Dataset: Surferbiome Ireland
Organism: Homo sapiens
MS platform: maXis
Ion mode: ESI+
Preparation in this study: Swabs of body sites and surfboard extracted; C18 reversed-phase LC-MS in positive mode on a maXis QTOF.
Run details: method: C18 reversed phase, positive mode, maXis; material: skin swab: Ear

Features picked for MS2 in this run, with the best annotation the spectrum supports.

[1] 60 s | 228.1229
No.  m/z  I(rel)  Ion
1  83.083  51
2  95.087  53
3  97.100  62  C7H13+
4  101.059  55  C5H9O2+
5  105.034  124  C7H5O+
6  106.060  61
7  109.103  125
8  110.107  70
9  118.088  65
10  127.115  83
11  129.052  67
12  149.060  999  C9H9O2+ loss of C2H9NO2
13  150.060  63
14  167.068  101
15  169.045  53
16  181.047  60
17  191.037  103
18  191.089  54
19  195.053  102
20  209.154  75
21  211.004  72
22  211.098  239  C11H15O4+ loss of NH3
Assignment: Ion formula C11H18NO4+; adduct and structure open. Estimated probability 0.97.

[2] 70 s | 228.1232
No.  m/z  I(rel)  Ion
1  96.051  66
2  97.992  70
3  105.033  152  C7H5O+
4  109.105  82
5  118.939  76
6  119.088  73
7  127.108  99
8  132.979  73
9  133.101  78  C10H13+ loss of CH5NO4
10  148.976  76
11  149.060  999  C9H9O2+ loss of C2H9NO2
12  151.074  72
13  151.112  66  C10H15O+ loss of CH3NO3
14  157.967  74
15  173.059  66
16  189.116  72
17  207.053  83
18  209.066  74
19  210.156  74
20  211.097  244  C11H15O4+ loss of NH3
21  211.131  65
22  213.086  65
Assignment: Ion formula C11H18NO4+; adduct and structure open. Estimated probability 0.98.
Candidates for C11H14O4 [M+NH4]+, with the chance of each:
- 2-(2-Hydroxyethoxy)ethyl benzoate, O=C(OCCOCCO)c1ccccc1: 0.20
- 3-(1,4-dioxaspiro[4.5]dec-7-en-7-yl)prop-2-enoic acid, O=C(O)C=CC1=CCCC2(C1)OCCO2: 0.03
- other: 0.77

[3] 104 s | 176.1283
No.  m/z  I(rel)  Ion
1  76.872  75
2  97.065  159  C6H9O+ loss of C2H9NO2
3  99.078  290
4  101.057  170
5  116.071  165  C5H10NO2+ loss of C3H8O
6  131.081  114
7  134.040  87
8  135.066  120
9  141.091  999  C8H13O2+ loss of H2O + NH3
10  142.089  145
11  153.953  78
12  155.149  120
13  158.953  156
14  159.071  50
15  159.101  444  C8H15O3+ loss of NH3
16  160.096  154
17  160.118  67
18  161.108  131
Assignment: Ion formula C8H18NO3+; adduct and structure open. Estimated probability 0.98.

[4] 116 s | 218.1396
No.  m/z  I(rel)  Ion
1  99.043  150
2  105.030  109
3  106.046  61
4  107.088  64
5  116.084  72
6  141.095  70
7  144.078  80
8  147.081  63  C10H11O+ loss of H9NO3
9  153.090  71  C9H13O2+ loss of CH7NO2
10  155.106  97  C9H15O2+ loss of CH5NO2
11  165.092  83
12  167.106  130
13  173.963  67
14  183.102  999  C10H15O3+ loss of H2O + NH3
15  183.139  62
16  184.106  144
17  195.042  67
18  196.070  61
19  199.097  61
20  200.096  65
21  200.128  150  C10H18NO3+ loss of H2O
22  201.116  164
Assignment: Ion formula C10H20NO4+; adduct and structure open. Estimated probability 0.99.

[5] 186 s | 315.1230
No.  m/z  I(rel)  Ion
1  105.033  195  C7H5O+
2  105.055  38
3  106.037  56
4  109.102  46  C8H13+
5  121.099  41
6  124.079  37
7  145.109  38
8  147.119  100
9  149.060  999  C9H9O2+
10  150.064  93
11  183.104  44
12  187.148  57
13  192.110  45
14  203.144  47
15  240.159  103
16  241.162  49
17  243.125  46
18  280.188  63
19  281.131  44
20  281.168  39
21  289.089  38
22  296.187  67
Assignment: Ion C18H19O5+, likely [M+H]+ of C18H18O5; structure open. Estimated probability 0.93.
Candidates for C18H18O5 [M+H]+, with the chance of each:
- Diethylene glycol dibenzoate, O=C(OCCOCCOC(=O)c1ccccc1)c1ccccc1: 0.41
- other: 0.59

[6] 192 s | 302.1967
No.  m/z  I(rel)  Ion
1  107.048  57  C7H7O+
2  119.097  64
3  127.072  68
4  132.028  57
5  132.098  57
6  137.060  91  C8H9O2+
7  160.055  53
8  167.104  115
9  173.099  95
10  185.115  57
11  188.090  133
12  189.127  70  C13H17O+
13  191.107  137  C12H15O2+
14  207.139  63  C13H19O2+ loss of C2H9NO3
15  209.118  400  C12H17O3+ loss of C3H11NO2
16  210.122  88
17  231.139  136  C15H19O2+ loss of H9NO3
18  241.146  102
19  249.147  258  C15H21O3+ loss of 2 H2O + NH3
20  251.163  118
21  267.160  999  C15H23O4+ loss of H2O + NH3
22  268.163  160
Assignment: Ion C15H28NO5+, likely [M+NH4]+ of C15H24O5; structure open. Estimated probability 0.92.

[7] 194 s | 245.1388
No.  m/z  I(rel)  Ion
1  97.069  119
2  101.060  86  C5H9O2+
3  107.050  115  C7H7O+
4  111.044  126  C6H7O2+
5  121.101  125  C9H13+
6  135.114  135
7  137.098  119
8  139.112  185  C9H15O+
9  145.102  103
10  153.128  94  C10H17O+ loss of C2H4O4
11  163.111  372  C11H15O+ loss of CH6O4
12  164.113  82
13  167.114  81
14  181.122  195  C11H17O2+ loss of CH2O2 + H2O
15  187.118  82
16  191.108  134
17  198.184  187
18  209.117  414  C12H17O3+ loss of 2 H2O
19  209.151  107
20  227.129  611  C12H19O4+ loss of H2O
21  228.154  113
22  245.140  999  C12H21O5+ precursor
Assignment: Ion formula C12H21O5+; adduct and structure open. Estimated probability 0.93.

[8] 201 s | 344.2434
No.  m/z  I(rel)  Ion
1  105.034  332  C7H5O+
2  109.100  162
3  111.082  174
4  127.075  118  C7H11O2+
5  127.113  120
6  132.101  160  C6H14NO2+
7  133.102  207  C10H13+
8  135.117  202  C10H15+
9  141.090  134  C8H13O2+
10  163.075  999  C10H11O2+
11  164.078  136
12  181.050  207  C9H9O4+
13  215.179  147  C16H23+
14  233.189  176  C16H25O+
15  251.201  247  C16H27O2+ loss of C2H7NO3
16  268.191  102  C15H26NO3+ loss of C3H8O2
17  308.226  155
18  309.170  147
19  311.181  145
20  326.233  514  C18H32NO4+ loss of H2O
21  327.234  181
22  344.243  157  C18H34NO5+ precursor
Assignment: Best ion formula, uncertain: C18H34NO5+. Estimated probability 0.82.

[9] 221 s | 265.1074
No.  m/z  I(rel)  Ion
1  93.071  140  C7H9+
2  95.049  127  C6H7O+
3  145.064  397  C10H9O+
4  155.060  144
5  169.071  136
6  173.060  999  C11H9O2+ loss of C3H8O3
7  174.062  142
8  187.075  190  C12H11O2+ loss of C2H6O3
9  190.062  594  C11H10O3+•
10  191.063  182
11  195.122  123
12  203.072  462
13  205.085  793  C12H13O3+ loss of C2H4O2
14  206.089  195
15  207.107  162
16  208.041  125
17  208.112  144
18  217.084  598
19  223.095  344  C12H15O4+ loss of C2H2O
20  235.097  331  C13H15O4+ loss of CH2O
21  249.150  177
22  265.107  167  C14H17O5+ precursor
Assignment: Ion formula C14H17O5+; adduct and structure open. Estimated probability 1.00.

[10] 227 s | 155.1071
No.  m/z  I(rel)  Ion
1  85.026  80
2  91.055  135  C7H7+ loss of C2H8O2
3  92.057  56
4  93.069  122  C7H9+ loss of C2H6O2
5  95.046  50
6  95.062  65
7  95.085  551  C7H11+ loss of C2H4O2
8  99.045  96  C5H7O2+ loss of C4H8
9  99.083  79
10  100.083  81
11  101.059  53  C5H9O2+ loss of C4H6
12  107.086  53  C8H11+ loss of CH4O2
13  109.069  51
14  109.101  520  C8H13+ loss of CH2O2
15  110.110  50
16  113.059  81  C6H9O2+ loss of C3H6
17  119.084  243
18  120.088  55
19  127.110  104
20  137.096  90  C9H13O+ loss of H2O
21  138.096  43
22  155.107  999  C9H15O2+ precursor
Assignment: Ion C9H15O2+, likely [M+H]+ of C9H14O2; structure open. Class: Lactones. Estimated probability 0.95.
Candidates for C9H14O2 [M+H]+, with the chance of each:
- Octahydrocoumarin, trans-(-)-, O=C1CCC2CCCCC2O1: 0.33
- 5-pent-1-enyloxolan-2-one, CCCC=CC1CCC(=O)O1: 0.18
- 5-(3-methylbut-1-enyl)oxolan-2-one, CC(C)C=CC1CCC(=O)O1: 0.05
- 5-(2,2-dimethylcyclopropyl)oxolan-2-one, CC1(C)CC1C1CCC(=O)O1: 0.03
- other: 0.41

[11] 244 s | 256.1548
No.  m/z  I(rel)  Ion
1  105.033  232  C7H5O+
2  106.036  32
3  163.076  999  C10H11O2+ loss of C3H11NO2
4  164.079  145
5  239.129  186  C13H19O4+ loss of NH3
6  240.131  49
Assignment: Ion formula C13H22NO4+; adduct and structure open. Class: Benzene and substituted derivatives. Estimated probability 1.00.

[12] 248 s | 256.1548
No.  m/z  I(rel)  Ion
1  105.034  226  C7H5O+
2  106.033  29
3  117.091  225  C6H13O2+
4  118.098  20
5  163.076  999  C10H11O2+ loss of C3H11NO2
6  164.079  113
7  239.129  538  C13H19O4+ loss of NH3
8  241.182  20
Assignment: Ion C13H22NO4+, likely [M+NH4]+ of C13H18O4; structure open. Class: Benzene and substituted derivatives. Estimated probability 0.95.
Candidates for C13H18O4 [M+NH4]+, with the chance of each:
- 1-(2-hydroxypropoxy)propan-2-yl benzoate, CC(O)COCC(C)OC(=O)c1ccccc1: 0.28
- 1-(1-hydroxypropan-2-yloxy)propan-2-yl benzoate, CC(CO)OCC(C)OC(=O)c1ccccc1: 0.09
- 2-(2-hydroxypropoxy)propyl benzoate, CC(O)COC(C)COC(=O)c1ccccc1: 0.07
- 2-(1-hydroxypropan-2-yloxy)propyl benzoate, CC(CO)OC(C)COC(=O)c1ccccc1: 0.03
- other: 0.53

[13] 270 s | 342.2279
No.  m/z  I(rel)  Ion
1  95.085  268  C7H11+
2  105.032  267  C7H5O+
3  121.101  250  C9H13+
4  123.079  211
5  125.095  297  C8H13O+
6  135.079  165
7  163.075  869  C10H11O2+
8  171.102  348  C9H15O3+
9  175.146  269
10  189.113  683  C9H17O4+
11  193.158  575  C13H21O+
12  201.133  158
13  228.123  815  C11H18NO4+
14  229.124  184
15  249.187  707
16  250.183  302
17  267.195  367  C16H27O3+ loss of C2H5NO2
18  268.192  435  C15H26NO3+ loss of C3H6O2
19  269.197  178
20  324.215  999  C18H30NO4+ loss of H2O
21  325.221  295
22  342.228  783  C18H32NO5+ precursor
Assignment: Ion C18H32NO5+, likely [M+H]+ of C18H31NO5; structure open. Estimated probability 0.86.

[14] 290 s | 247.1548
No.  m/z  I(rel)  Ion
1  89.023  919  C3H5O3+
2  90.025  146
3  91.026  42
4  93.974  36
5  99.008  98  C4H3O3+
6  113.984  33
7  135.028  96  C4H7O5+
8  136.035  36
9  137.131  32
10  145.086  999  C7H13O3+
11  146.090  96
12  146.109  42
13  147.089  35
14  151.145  34
15  163.094  127
16  191.062  34
17  191.090  162  C8H15O5+ loss of C4H8
18  191.142  41
19  201.148  126  C11H21O3+ loss of CH2O2
20  211.143  46
21  219.161  44
22  247.153  57  C12H23O5+ precursor
Assignment: Ion C12H23O5+, likely [M+H]+ of C12H22O5; structure open. Estimated probability 0.96.
Candidates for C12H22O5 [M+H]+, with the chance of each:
- dibutyl (s)-malate, CCCCOC(=O)CC(O)C(=O)OCCCC: 0.19
- butyl 2-(2-butoxy-2-oxoethoxy)acetate, CCCCOC(=O)COCC(=O)OCCCC: 0.06
- other: 0.75

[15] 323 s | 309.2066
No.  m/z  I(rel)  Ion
1  99.080  121  C6H11O+
2  135.080  107  C9H11O+
3  147.081  87  C10H11O+
4  151.075  127  C9H11O2+
5  151.113  131
6  175.111  249
7  177.089  114
8  179.106  223  C11H15O2+
9  180.107  86
10  181.114  89
11  193.123  629  C12H17O2+
12  194.127  112
13  245.191  468  C17H25O+ loss of CH2O2 + H2O
14  273.186  326  C18H25O2+ loss of 2 H2O
15  274.188  118
16  275.206  88
17  291.113  102
18  291.194  999  C18H27O3+ loss of H2O
19  292.201  243
20  293.209  326
21  307.185  96
22  309.205  186  C18H29O4+ precursor
Assignment: Ion formula C18H29O4+; adduct and structure open. Estimated probability 0.99.

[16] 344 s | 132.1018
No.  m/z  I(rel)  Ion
1  85.972  174
2  86.096  999  C5H12N+ loss of CH2O2
3  87.018  200
4  114.060  236
5  132.102  979  C6H14NO2+ precursor
Assignment: Ion C6H14NO2+, likely [M+H]+ of C6H13NO2; structure open. Class: Carboxylic acids and derivatives. Estimated probability 0.93.
Candidates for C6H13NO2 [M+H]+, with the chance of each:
- Isoleucine, CCC(C)C(N)C(=O)O: 0.17
- Leucine, CC(C)CC(N)C(=O)O: 0.04
- other: 0.79

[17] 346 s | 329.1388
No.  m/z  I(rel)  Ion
1  95.085  39
2  97.100  35
3  99.045  22
4  105.034  140  C7H5O+
5  113.094  23
6  119.030  21
7  119.049  97  C8H7O+
8  120.052  37
9  127.077  20
10  149.060  999  C9H9O2+
11  149.090  24
12  153.126  22
13  159.109  29
14  163.075  322  C10H11O2+
15  164.078  76
16  175.095  24
17  247.207  31
18  277.218  30
19  293.210  62
20  294.212  28
21  295.230  63
22  313.229  29
Assignment: Ion C19H21O5+, likely [M+H]+ of C19H20O5; structure open. Estimated probability 0.93.

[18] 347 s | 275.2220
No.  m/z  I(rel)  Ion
1  81.069  31
2  83.086  68  C6H11+
3  85.100  62  C6H13+
4  86.101  21
5  95.085  142  C7H11+
6  96.090  35
7  99.118  48  C7H15+
8  104.138  21
9  109.100  121  C8H13+
10  123.116  65
11  165.165  104  C12H21+
12  183.174  919  C12H23O+ loss of C3H8O3
13  184.178  185
14  200.169  31
15  201.185  95  C12H25O2+ loss of C3H6O2
16  219.002  24
17  219.195  39
18  256.969  24
19  257.211  999  C15H29O3+ loss of H2O
20  258.214  195
21  273.165  32
22  275.222  42  C15H31O4+ precursor
Assignment: [M+H]+ of MG 12:0, C15H30O4. Estimated probability 0.91.

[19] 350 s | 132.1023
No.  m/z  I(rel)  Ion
1  86.097  664  C5H12N+ loss of CH2O2
2  87.098  107
3  100.023  84
4  113.958  95
5  132.103  999  C6H14NO2+ precursor
Assignment: Ion C6H14NO2+, likely [M+H]+ of C6H13NO2; structure open. Class: Carboxylic acids and derivatives. Estimated probability 0.93.
Candidates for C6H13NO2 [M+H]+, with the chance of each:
- Leucine, CC(C)CC(N)C(=O)O: 0.26
- other: 0.74

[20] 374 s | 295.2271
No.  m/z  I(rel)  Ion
1  97.098  120
2  105.071  102
3  107.087  139
4  109.102  96  C8H13+
5  113.099  64
6  119.086  101  C9H11+
7  125.094  94
8  133.100  135  C10H13+
9  147.114  92
10  151.112  141  C10H15O+
11  157.099  99
12  160.118  66
13  161.133  130  C12H17+
14  175.116  65
15  179.143  69  C12H19O+
16  223.919  66
17  249.218  120
18  250.042  70
19  277.215  999  C18H29O2+ loss of H2O
20  278.220  177
21  279.226  65
22  295.226  157  C18H31O3+ precursor
Assignment: Ion formula C18H31O3+; adduct and structure open. Estimated probability 1.00.

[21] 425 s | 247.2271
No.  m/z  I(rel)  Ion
1  85.101  113  C6H13+
2  89.060  238
3  94.076  88
4  97.102  70
5  101.059  104  C5H9O2+
6  101.075  79
7  121.101  86  C9H13+
8  125.095  115  C8H13O+
9  128.076  123
10  135.115  123
11  149.131  74
12  173.044  81
13  202.115  127
14  207.122  81
15  211.135  92
16  211.204  132
17  212.144  125
18  229.179  120
19  229.216  999  C14H29O2+ loss of H2O
20  230.221  241
21  231.133  107
22  247.226  289  C14H31O3+ precursor
Assignment: Ion formula C14H31O3+; adduct and structure open. Estimated probability 0.91.

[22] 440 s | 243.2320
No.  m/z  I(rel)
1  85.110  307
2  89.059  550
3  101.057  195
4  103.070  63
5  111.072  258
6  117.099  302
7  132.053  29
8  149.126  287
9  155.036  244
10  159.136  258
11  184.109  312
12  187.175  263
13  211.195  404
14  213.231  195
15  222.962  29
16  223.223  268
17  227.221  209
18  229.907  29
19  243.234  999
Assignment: No confident match or formula.

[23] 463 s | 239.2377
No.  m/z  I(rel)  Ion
1  81.070  377  C6H9+
2  82.075  62
3  83.086  238  C6H11+
4  85.101  534  C6H13+
5  95.085  999  C7H11+
6  95.903  61
7  96.089  69
8  97.100  212
9  97.126  59
10  99.116  168  C7H15+
11  105.034  124
12  109.101  530  C8H13+
13  123.117  247  C9H15+
14  127.147  159  C9H19+
15  137.133  118  C10H17+
16  141.161  79
17  151.147  71
18  163.075  137
19  165.163  62  C12H21+ loss of C4H10O
20  218.118  67
21  221.230  163
22  239.239  193  C16H31O+ precursor
Assignment: Ion formula C16H31O+; adduct and structure open. Class: Fatty Acyls. Estimated probability 1.00.

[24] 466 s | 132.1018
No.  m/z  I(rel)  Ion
1  86.096  474  C5H12N+ loss of CH2O2
2  108.976  59
3  120.027  191
4  132.102  999  C6H14NO2+ precursor
Assignment: Ion C6H14NO2+, likely [M+H]+ of C6H13NO2; structure open. Class: Carboxylic acids and derivatives. Estimated probability 0.97.
Candidates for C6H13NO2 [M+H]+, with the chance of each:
- Isoleucine, CCC(C)C(N)C(=O)O: 0.26
- Leucine, CC(C)CC(N)C(=O)O: 0.04
- other: 0.70

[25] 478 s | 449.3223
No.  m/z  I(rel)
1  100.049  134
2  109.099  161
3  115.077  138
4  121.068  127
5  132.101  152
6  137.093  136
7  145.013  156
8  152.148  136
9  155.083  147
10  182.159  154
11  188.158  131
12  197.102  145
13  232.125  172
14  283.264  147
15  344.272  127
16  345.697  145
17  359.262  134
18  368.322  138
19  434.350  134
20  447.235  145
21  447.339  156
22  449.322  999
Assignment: No annotation.

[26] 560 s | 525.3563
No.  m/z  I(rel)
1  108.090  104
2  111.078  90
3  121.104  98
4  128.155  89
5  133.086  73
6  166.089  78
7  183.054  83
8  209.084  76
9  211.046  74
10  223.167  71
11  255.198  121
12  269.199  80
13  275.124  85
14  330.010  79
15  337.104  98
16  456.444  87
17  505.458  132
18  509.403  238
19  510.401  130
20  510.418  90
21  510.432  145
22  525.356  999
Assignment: No annotation.

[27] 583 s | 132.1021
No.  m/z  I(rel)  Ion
1  75.028  131
2  86.095  999  C5H12N+ loss of CH2O2
3  87.100  136
4  115.962  80
5  132.103  921  C6H14NO2+ precursor
Assignment: Ion C6H14NO2+, likely [M+H]+ of C6H13NO2; structure open. Class: Carboxylic acids and derivatives. Estimated probability 0.98.
Candidates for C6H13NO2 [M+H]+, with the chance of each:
- Leucine, CC(C)CC(N)C(=O)O: 0.32
- Isoleucine, CCC(C)C(N)C(=O)O: 0.05
- other: 0.63

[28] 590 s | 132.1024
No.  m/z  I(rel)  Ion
1  86.097  518  C5H12N+ loss of CH2O2
2  87.101  151
3  132.103  999  C6H14NO2+ precursor
Assignment: Ion C6H14NO2+, likely [M+H]+ of C6H13NO2; structure open. Class: Carboxylic acids and derivatives. Estimated probability 0.99.
Candidates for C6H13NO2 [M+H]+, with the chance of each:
- Leucine, CC(C)CC(N)C(=O)O: 0.25
- Isoleucine, CCC(C)C(N)C(=O)O: 0.08
- other: 0.67
